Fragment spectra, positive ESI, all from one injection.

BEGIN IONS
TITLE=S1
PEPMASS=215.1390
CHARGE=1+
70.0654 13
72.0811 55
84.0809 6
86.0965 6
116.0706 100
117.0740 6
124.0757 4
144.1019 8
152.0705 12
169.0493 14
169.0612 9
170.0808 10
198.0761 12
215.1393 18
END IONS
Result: Formula C10H18N2O3, ion [M+H]+. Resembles Valylproline (CC(C)C(N)C(=O)N1CCCC1C(=O)O) but not peak for peak; possibly an isomer. RT = 0.6 min.
Peak assignments: 70.0654 C4H8N+ (C6H11NO3 lost); 72.0811 C4H10N+ (C6H9NO3 lost); 84.0809 C5H10N+ (C5H9NO3 lost); 86.0965 C5H12N+ (C5H7NO3 lost); 116.0706 C5H10NO2+ (C5H9NO lost); 152.0705 C8H10NO2+ (C2H9NO lost); 170.0808 C8H12NO3+ (C2H7N lost); 215.1393 C10H19N2O3+ (precursor)

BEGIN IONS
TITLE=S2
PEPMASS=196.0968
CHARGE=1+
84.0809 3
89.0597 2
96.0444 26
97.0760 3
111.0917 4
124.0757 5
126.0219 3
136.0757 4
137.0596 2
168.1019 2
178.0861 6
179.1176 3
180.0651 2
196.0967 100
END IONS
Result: The ion is C10H14NO3+. (p = 1.00). RT = 0.6 min.
Peak assignments: 84.0809 C5H10N+ (C5H4O3 lost); 89.0597 C4H9O2+ (C6H5NO lost); 96.0444 C5H6NO+ (C5H8O2 lost); 124.0757 C7H10NO+ (C3H4O2 lost); 136.0757 C8H10NO+ (C2H4O2 lost); 137.0596 C8H9O2+ (C2H5NO lost); 168.1019 C9H14NO2+ (CO lost); 178.0861 C10H12NO2+ (H2O lost); 180.0651 C9H10NO3+ (CH4 lost); 196.0967 C10H14NO3+ (precursor)

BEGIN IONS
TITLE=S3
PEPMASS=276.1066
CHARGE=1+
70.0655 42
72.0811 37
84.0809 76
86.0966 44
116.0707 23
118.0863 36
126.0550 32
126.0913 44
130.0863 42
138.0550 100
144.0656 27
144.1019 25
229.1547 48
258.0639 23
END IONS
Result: The ion is C11H18NO7+. (p = 1.00). RT = 0.6 min.
Peak assignments: 70.0655 C4H8N+; 72.0811 C4H10N+; 84.0809 C5H10N+ (C6H8O7 lost); 86.0966 C5H12N+ (C6H6O7 lost); 116.0707 C5H10NO2+ (C6H8O5 lost); 118.0863 C5H12NO2+ (C6H6O5 lost); 126.0550 C6H8NO2+ (C5H10O5 lost); 126.0913 C7H12NO+ (C4H6O6 lost); 130.0863 C6H12NO2+ (C5H6O5 lost); 138.0550 C7H8NO2+ (C4H10O5 lost); 144.0656 C6H10NO3+ (C5H8O4 lost); 144.1019 C7H14NO2+ (C4H4O5 lost)
Structure candidates, most likely first: N-Acetylmuramic Acid, CC(=O)NC1C(O)OC(CO)C(O)C1OC(C)C(=O)O as [M+H-H2O]+ 0.28; CC(O)=NC1C2OCC(O2)C(O)C1OC(C)C(=O)O as [M+H]+ 0.25; C=CC(=O)N(C(C)=O)C1C(O)OC(CO)C(O)C1O as [M+H]+ 0.23; other 0.24

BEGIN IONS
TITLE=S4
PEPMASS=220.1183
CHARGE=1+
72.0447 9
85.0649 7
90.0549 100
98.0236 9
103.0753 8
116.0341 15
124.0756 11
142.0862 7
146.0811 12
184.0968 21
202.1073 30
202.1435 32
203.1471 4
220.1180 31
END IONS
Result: Putatively pantothenic acid (C9H17NO5, [M+H]+): CC(C)(CO)C(O)C(=O)NCCC(=O)O Regioisomers cannot be ruled out by MS2. RT = 0.6 min.
Peak assignments: 72.0447 C3H6NO+ (C6H12O4 lost); 85.0649 C5H9O+ (C4H9NO4 lost); 90.0549 C3H8NO2+ (C6H10O3 lost); 98.0236 C4H4NO2+ (C5H14O3 lost); 103.0753 C5H11O2+ (*C(O)C(C)(C)CO); 116.0341 C4H6NO3+ (*C(=O)NCCC(=O)O); 124.0756 C7H10NO+ (C2H8O4 lost); 142.0862 C7H12NO2+ (C2H6O3 lost); 184.0968 C9H14NO3+ (2 H2O lost); 202.1073 C9H16NO4+ (H2O lost); 220.1180 C9H18NO5+ (precursor)

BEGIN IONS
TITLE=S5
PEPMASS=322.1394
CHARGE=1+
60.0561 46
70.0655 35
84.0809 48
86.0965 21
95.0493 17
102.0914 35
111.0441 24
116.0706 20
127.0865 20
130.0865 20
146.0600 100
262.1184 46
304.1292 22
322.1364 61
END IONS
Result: Unknown. RT = 0.6 min

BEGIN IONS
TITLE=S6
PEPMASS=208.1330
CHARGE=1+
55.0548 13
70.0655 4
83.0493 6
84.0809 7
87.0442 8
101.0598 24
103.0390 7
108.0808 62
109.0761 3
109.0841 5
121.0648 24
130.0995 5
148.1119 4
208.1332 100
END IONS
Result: The ion is C12H18NO2+. (p = 1.00). RT = 0.6 min.
Peak assignments: 55.0548 C4H7+ (C8H11NO2 lost); 70.0655 C4H8N+ (C8H10O2 lost); 83.0493 C5H7O+ (C7H11NO lost); 84.0809 C5H10N+ (C7H8O2 lost); 87.0442 C4H7O2+ (C8H11N lost); 101.0598 C5H9O2+ (C7H9N lost); 108.0808 C7H10N+ (C5H8O2 lost); 121.0648 C8H9O+ (C4H9NO lost); 148.1119 C10H14N+ (C2H4O2 lost); 208.1332 C12H18NO2+ (precursor)

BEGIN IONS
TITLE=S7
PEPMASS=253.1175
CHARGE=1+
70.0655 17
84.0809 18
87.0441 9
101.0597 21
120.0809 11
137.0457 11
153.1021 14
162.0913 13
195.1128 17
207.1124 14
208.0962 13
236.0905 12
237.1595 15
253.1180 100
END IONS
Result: Precursor ion composition C12H17N2O4+; no structure assigned. RT = 0.6 min.
Peak assignments: 70.0655 C4H8N+ (C8H9NO4 lost); 84.0809 C5H10N+ (C7H7NO4 lost); 87.0441 C4H7O2+ (C8H10N2O2 lost); 101.0597 C5H9O2+ (C7H8N2O2 lost); 120.0809 C8H10N+ (C4H7NO4 lost); 153.1021 C8H13N2O+ (C4H4O3 lost); 162.0913 C10H12NO+ (C2H5NO3 lost); 195.1128 C10H15N2O2+ (C2H2O2 lost); 207.1124 C11H15N2O2+ (CH2O2 lost); 208.0962 C11H14NO3+ (CH3NO lost); 236.0905 C12H14NO4+ (NH3 lost); 253.1180 C12H17N2O4+ (precursor)

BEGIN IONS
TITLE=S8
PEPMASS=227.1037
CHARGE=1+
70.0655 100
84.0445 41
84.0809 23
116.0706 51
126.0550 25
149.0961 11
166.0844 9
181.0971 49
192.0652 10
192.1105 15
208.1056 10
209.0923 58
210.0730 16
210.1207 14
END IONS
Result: Level 3: C10H14N2O4 | [M+H]+ | PyroGlu-Pro or isomer | O=C1CCC(C(=O)N2CCCC2C(=O)O)N1. RT = 0.6 min.
Peak assignments: 70.0655 C4H8N+ (C6H7NO4 lost); 84.0445 C4H6NO+ (C6H9NO3 lost); 84.0809 C5H10N+ (C5H5NO4 lost); 116.0706 C5H10NO2+ (C5H5NO2 lost); 181.0971 C9H13N2O2+ (CH2O2 lost); 209.0923 C10H13N2O3+ (H2O lost)

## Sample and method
Sample origin: Mus musculus
Acquired on: Q Exactive
Study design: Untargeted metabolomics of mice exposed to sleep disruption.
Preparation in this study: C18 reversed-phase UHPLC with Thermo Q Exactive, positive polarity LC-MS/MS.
Strain: C57BL/6N
Method: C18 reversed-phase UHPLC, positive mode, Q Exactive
Treatment: sleep disruption (group not specified)
Project: ONR MouseStudy
